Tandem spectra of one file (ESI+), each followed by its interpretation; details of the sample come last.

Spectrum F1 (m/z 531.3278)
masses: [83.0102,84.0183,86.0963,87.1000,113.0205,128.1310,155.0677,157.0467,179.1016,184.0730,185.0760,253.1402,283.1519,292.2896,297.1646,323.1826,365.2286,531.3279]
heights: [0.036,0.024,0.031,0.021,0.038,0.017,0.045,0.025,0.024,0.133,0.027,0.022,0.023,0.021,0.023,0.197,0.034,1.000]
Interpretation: Unknown. Elutes at 352 s.

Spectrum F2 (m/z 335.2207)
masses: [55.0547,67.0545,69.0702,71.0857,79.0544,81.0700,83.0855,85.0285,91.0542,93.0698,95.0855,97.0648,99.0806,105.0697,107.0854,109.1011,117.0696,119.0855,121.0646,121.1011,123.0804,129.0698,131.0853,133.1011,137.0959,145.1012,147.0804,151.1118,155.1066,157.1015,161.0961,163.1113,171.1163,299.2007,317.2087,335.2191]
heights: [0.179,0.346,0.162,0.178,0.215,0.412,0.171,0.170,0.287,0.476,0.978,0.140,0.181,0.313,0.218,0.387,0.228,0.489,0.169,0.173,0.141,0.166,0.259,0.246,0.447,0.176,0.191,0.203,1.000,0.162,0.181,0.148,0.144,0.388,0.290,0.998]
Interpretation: No annotation. Elutes at 340 s.

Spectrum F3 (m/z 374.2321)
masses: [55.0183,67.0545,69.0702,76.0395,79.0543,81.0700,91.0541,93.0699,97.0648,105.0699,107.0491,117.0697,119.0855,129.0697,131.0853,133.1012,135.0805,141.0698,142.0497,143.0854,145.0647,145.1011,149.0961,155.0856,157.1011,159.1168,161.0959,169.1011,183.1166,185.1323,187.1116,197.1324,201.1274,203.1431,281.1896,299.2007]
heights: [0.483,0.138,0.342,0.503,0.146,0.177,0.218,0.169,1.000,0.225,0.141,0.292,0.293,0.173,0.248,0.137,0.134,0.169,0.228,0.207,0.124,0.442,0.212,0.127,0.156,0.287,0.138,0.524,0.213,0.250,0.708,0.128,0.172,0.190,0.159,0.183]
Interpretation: The ion is C22H32NO4+. Confidence 0.92. Elutes at 340 s.
Annotated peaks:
  299.2007 = C20H27O2+ loss of C2H5NO2
  281.1896 = C20H25O+ loss of C2H7NO3
  203.1431 = C14H19O+ loss of C8H13NO3
  201.1274 = C14H17O+ loss of C8H15NO3
  197.1324 = C15H17+ loss of C7H15NO4
  187.1116 = C13H15O+ loss of C9H17NO3
  185.1323 = C14H17+ loss of C8H15NO4
  183.1166 = C14H15+ loss of C8H17NO4
  169.1011 = C13H13+
  161.0959 = C11H13O+
  159.1168 = C12H15+
  157.1011 = C12H13+
  155.0856 = C12H11+
  149.0961 = C10H13O+
  145.1011 = C11H13+
  145.0647 = C10H9O+
  143.0854 = C11H11+
  142.0497 = C6H8NO3+
  141.0698 = C11H9+
  135.0805 = C9H11O+
  133.1012 = C10H13+
  131.0853 = C10H11+
  129.0697 = C10H9+
  119.0855 = C9H11+
  117.0697 = C9H9+
  107.0491 = C7H7O+
  105.0699 = C8H9+
  97.0648 = C6H9O+
  93.0699 = C7H9+
  91.0541 = C7H7+
  81.0700 = C6H9+
  79.0543 = C6H7+
  76.0395 = C2H6NO2+
  69.0702 = C5H9+
  67.0545 = C5H7+
  55.0183 = C3H3O+

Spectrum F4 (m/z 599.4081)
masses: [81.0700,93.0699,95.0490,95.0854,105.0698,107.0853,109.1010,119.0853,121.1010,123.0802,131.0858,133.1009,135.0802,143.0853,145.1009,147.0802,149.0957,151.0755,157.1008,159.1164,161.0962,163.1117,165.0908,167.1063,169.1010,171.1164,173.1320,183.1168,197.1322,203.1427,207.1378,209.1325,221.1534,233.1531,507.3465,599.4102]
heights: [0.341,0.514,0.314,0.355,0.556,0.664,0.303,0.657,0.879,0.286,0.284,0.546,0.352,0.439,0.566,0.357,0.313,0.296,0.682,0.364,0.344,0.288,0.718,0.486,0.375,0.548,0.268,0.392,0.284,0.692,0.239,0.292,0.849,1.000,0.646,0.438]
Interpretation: Best ion formula, uncertain: C40H55O4+. Confidence 0.79. Elutes at 352 s.
Annotated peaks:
  599.4102 = precursor
  507.3465 = C33H47O4+ loss of C7H8
  233.1531 = C15H21O2+
  221.1534 = C14H21O2+
  209.1325 = C16H17+
  207.1378 = C13H19O2+
  203.1427 = C14H19O+
  197.1322 = C15H17+
  183.1168 = C14H15+
  173.1320 = C13H17+
  171.1164 = C13H15+
  169.1010 = C13H13+
  167.1063 = C10H15O2+
  165.0908 = C10H13O2+
  163.1117 = C11H15O+
  161.0962 = C11H13O+
  159.1164 = C12H15+
  157.1008 = C12H13+
  151.0755 = C9H11O2+
  149.0957 = C10H13O+
  147.0802 = C10H11O+
  145.1009 = C11H13+
  143.0853 = C11H11+
  135.0802 = C9H11O+
  133.1009 = C10H13+
  131.0858 = C10H11+
  123.0802 = C8H11O+
  121.1010 = C9H13+
  119.0853 = C9H11+
  109.1010 = C8H13+
  107.0853 = C8H11+
  105.0698 = C8H9+
  95.0854 = C7H11+
  95.0490 = C6H7O+
  93.0699 = C7H9+
  81.0700 = C6H9+

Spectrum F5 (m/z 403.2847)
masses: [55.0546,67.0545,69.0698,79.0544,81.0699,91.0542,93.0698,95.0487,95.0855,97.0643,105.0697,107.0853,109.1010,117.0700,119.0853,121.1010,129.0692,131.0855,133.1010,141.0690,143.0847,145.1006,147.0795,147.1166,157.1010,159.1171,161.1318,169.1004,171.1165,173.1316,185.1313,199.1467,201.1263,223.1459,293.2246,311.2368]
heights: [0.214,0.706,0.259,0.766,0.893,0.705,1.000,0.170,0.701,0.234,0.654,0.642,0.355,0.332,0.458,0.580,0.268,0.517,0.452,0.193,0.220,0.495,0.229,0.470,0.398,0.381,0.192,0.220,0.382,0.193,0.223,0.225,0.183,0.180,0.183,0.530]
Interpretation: The ion is C25H39O4+. Confidence 1.00. Elutes at 353 s.
Annotated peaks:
  311.2368 = C22H31O+ loss of C3H8O3
  201.1263 = C14H17O+
  185.1313 = C14H17+
  173.1316 = C13H17+
  171.1165 = C13H15+
  169.1004 = C13H13+
  161.1318 = C12H17+
  159.1171 = C12H15+
  157.1010 = C12H13+
  147.1166 = C11H15+
  147.0795 = C10H11O+
  145.1006 = C11H13+
  143.0847 = C11H11+
  141.0690 = C11H9+
  133.1010 = C10H13+
  131.0855 = C10H11+
  129.0692 = C10H9+
  121.1010 = C9H13+
  119.0853 = C9H11+
  117.0700 = C9H9+
  109.1010 = C8H13+
  107.0853 = C8H11+
  105.0697 = C8H9+
  97.0643 = C6H9O+
  95.0855 = C7H11+
  95.0487 = C6H7O+
  93.0698 = C7H9+
  91.0542 = C7H7+
  81.0699 = C6H9+
  79.0544 = C6H7+
  69.0698 = C5H9+
  67.0545 = C5H7+
  55.0546 = C4H7+

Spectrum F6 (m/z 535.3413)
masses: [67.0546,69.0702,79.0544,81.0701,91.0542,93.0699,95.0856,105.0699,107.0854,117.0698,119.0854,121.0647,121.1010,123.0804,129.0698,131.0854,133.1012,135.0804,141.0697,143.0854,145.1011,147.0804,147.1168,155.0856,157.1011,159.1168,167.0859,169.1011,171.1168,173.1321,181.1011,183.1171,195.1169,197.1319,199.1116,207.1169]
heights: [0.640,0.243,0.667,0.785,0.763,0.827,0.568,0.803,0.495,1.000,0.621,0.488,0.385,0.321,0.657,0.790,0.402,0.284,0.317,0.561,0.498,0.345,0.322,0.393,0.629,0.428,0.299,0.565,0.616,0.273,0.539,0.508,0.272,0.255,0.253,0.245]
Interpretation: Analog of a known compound (C#CCOC(=O)C1(C)CCC2(C)CCC3(C)C(=C2C1)CC(=O)C1C2(C)CCC(OC(C)=O)C(C)(C)C2CCC13C); mass difference -16.0313, -CH4. Formula C34H46O5, [M+H]+. The scaffold is a hypothesis. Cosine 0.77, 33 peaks. Elutes at 341 s.
Annotated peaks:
  199.1116 = C14H15O+
  197.1319 = C15H17+
  183.1171 = C14H15+
  181.1011 = C14H13+
  173.1321 = C13H17+
  171.1168 = C13H15+
  169.1011 = C13H13+
  159.1168 = C12H15+
  157.1011 = C12H13+
  155.0856 = C12H11+
  147.1168 = C11H15+
  145.1011 = C11H13+
  143.0854 = C11H11+
  141.0697 = C11H9+
  135.0804 = C9H11O+
  133.1012 = C10H13+
  131.0854 = C10H11+
  129.0698 = C10H9+
  123.0804 = C8H11O+
  121.1010 = C9H13+
  121.0647 = C8H9O+
  119.0854 = C9H11+
  117.0698 = C9H9+
  107.0854 = C8H11+
  105.0699 = C8H9+
  95.0856 = C7H11+
  93.0699 = C7H9+
  91.0542 = C7H7+
  81.0701 = C6H9+
  79.0544 = C6H7+

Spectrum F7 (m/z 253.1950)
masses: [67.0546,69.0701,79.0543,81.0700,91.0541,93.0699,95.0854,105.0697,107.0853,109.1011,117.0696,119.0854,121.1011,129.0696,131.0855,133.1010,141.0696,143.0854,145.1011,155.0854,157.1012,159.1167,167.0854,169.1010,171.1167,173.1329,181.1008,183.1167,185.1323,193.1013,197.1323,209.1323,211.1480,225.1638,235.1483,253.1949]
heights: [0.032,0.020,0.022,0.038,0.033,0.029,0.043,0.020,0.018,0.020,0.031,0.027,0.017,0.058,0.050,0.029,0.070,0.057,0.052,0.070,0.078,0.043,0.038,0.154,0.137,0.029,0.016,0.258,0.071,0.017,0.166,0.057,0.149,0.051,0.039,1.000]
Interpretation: The ion is C19H25+. Confidence 1.00. Elutes at 342 s.
Annotated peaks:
  253.1949 = precursor
  225.1638 = C17H21+ loss of C2H4
  211.1480 = C16H19+ loss of C3H6
  209.1323 = C16H17+ loss of C3H8
  197.1323 = C15H17+ loss of C4H8
  185.1323 = C14H17+ loss of C5H8
  183.1167 = C14H15+ loss of C5H10
  181.1008 = C14H13+ loss of C5H12
  173.1329 = C13H17+ loss of C6H8
  171.1167 = C13H15+ loss of C6H10
  169.1010 = C13H13+ loss of C6H12
  167.0854 = C13H11+ loss of C6H14
  159.1167 = C12H15+ loss of C7H10
  157.1012 = C12H13+ loss of C7H12
  155.0854 = C12H11+ loss of C7H14
  145.1011 = C11H13+ loss of C8H12
  143.0854 = C11H11+ loss of C8H14
  141.0696 = C11H9+ loss of C8H16
  133.1010 = C10H13+ loss of C9H12
  131.0855 = C10H11+ loss of C9H14
  129.0696 = C10H9+ loss of C9H16
  121.1011 = C9H13+ loss of C10H12
  119.0854 = C9H11+ loss of C10H14
  117.0696 = C9H9+ loss of C10H16
  109.1011 = C8H13+ loss of C11H12
  107.0853 = C8H11+ loss of C11H14
  105.0697 = C8H9+ loss of C11H16
  95.0854 = C7H11+ loss of C12H14
  93.0699 = C7H9+ loss of C12H16
  91.0541 = C7H7+ loss of C12H18
  81.0700 = C6H9+ loss of C13H16
  79.0543 = C6H7+ loss of C13H18
  69.0701 = C5H9+ loss of C14H16
  67.0546 = C5H7+ loss of C14H18

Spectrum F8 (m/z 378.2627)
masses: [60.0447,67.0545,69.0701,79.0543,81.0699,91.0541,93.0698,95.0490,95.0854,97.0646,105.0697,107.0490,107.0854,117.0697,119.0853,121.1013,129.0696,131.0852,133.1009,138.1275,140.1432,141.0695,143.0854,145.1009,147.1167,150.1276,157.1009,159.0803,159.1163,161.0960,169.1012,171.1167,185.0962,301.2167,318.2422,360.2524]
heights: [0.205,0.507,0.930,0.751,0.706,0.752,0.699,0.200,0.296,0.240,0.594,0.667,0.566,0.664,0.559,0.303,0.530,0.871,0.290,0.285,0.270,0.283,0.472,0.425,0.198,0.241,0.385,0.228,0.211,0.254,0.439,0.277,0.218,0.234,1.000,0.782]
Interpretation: No annotation. Elutes at 352 s.

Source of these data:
Source given for the study: environmental samples
Acquired on: Q Exactive
Method: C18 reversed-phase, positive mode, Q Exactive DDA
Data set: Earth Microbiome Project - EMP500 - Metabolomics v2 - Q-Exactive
